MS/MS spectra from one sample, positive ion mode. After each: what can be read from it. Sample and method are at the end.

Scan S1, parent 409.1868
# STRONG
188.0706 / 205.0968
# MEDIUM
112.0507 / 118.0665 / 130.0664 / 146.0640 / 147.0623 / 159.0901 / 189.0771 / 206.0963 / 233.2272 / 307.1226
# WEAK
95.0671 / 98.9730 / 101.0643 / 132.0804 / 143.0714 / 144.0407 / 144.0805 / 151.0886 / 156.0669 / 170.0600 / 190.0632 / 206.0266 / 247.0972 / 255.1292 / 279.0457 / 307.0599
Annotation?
Composition C22H25N4O4+; not identified further. Estimated probability 1.00. Observed at 1.6 min.
Candidates for C11H12N2O2 [2M+H]+, with the chance of each: Tryptophan, NC(Cc1c[nH]c2ccccc12)C(=O)O (30%); 2-amino-3-(1H-indol-4-yl)propanoic acid, NC(Cc1cccc2[nH]ccc12)C(=O)O (4%); Isotryptophan, NC(Cc1cc2ccccc2[nH]1)C(=O)O (4%); not listed (62%)

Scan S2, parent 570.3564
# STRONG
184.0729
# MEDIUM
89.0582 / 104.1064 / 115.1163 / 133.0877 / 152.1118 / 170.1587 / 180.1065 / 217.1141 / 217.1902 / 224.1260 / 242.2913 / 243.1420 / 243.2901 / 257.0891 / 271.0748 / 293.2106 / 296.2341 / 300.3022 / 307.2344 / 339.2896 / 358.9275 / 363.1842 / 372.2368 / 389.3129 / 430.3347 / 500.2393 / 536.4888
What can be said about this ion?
Lipid: LPC 22:5 (C30H52NO7P, [M+H]+). Double-bond position and branching are not determined. Observed at 6.4 min.

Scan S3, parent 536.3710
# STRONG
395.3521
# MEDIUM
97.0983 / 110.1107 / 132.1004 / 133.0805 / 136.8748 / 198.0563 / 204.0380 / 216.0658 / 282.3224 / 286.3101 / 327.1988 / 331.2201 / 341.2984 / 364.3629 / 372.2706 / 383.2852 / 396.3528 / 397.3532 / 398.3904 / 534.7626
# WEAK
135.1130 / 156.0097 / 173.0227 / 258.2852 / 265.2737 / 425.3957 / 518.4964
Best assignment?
Fragments are those of a lysophosphatidylethanolamine. Mass fits LPE 22:1, C27H54NO7P, as [M+H]+. Observed at 7.5 min.

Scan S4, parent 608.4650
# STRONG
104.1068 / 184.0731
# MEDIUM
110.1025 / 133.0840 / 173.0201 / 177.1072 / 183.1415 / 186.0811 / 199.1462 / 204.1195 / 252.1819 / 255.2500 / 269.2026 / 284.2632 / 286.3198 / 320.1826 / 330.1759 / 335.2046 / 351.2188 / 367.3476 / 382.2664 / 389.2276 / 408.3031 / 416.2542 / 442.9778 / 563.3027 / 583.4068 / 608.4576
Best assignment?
[M+H]+ of LPC 24:0, C32H66NO7P (rule-based lipid annotation). The spectrum gives chain length, not branching or attachment site. Observed at 8.0 min.

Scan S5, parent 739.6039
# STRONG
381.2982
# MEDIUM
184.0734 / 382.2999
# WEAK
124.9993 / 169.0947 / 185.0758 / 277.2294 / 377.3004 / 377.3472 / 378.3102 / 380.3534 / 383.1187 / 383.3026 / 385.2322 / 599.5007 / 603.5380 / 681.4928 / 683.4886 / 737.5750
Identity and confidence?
Composition C42H84NaO8+; not identified further. Estimated probability 0.96. Observed at 8.3 min.

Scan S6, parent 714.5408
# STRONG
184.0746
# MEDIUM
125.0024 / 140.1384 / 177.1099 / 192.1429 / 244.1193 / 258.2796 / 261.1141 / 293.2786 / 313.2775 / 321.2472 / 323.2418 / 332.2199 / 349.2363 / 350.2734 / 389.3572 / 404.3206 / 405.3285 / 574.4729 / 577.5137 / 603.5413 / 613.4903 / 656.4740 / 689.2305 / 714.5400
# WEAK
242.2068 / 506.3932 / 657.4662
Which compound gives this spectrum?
Composition C38H78NNaO7P+; not identified further. This ion alone may not settle the call. Estimated probability 0.92. Observed at 8.9 min.

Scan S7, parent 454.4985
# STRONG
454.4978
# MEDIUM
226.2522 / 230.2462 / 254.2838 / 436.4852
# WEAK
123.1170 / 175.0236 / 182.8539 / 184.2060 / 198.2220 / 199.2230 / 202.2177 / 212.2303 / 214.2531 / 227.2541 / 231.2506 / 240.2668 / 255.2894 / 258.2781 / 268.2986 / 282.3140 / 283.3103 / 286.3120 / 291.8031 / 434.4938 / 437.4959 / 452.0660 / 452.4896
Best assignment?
Likely formula C30H63NO ([M+H]+, ion C30H64NO+). Class: Organonitrogen compounds. Estimated probability 0.91. Observed at 9.5 min.
Candidates for C30H63NO [M+H]+, with the chance of each: N-tetradecylhexadecan-1-amine oxide, CCCCCCCCCCCCCCCC[NH+]([O-])CCCCCCCCCCCCCC (27%); CCCCCCCCCCCCCCCCCC[NH+]([O-])CCCCCCCCCCCC (in silico) (3%); not listed (70%)

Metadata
Organism listed for the study: Pseudomonas aeruginosa group
Acquired on: maXis
Setting: pH 5.5
Material: sputum culture in artificial CF medium
Health: cystic fibrosis
Data set: WinCF pH Experiments
Tags: cystic fibrosis
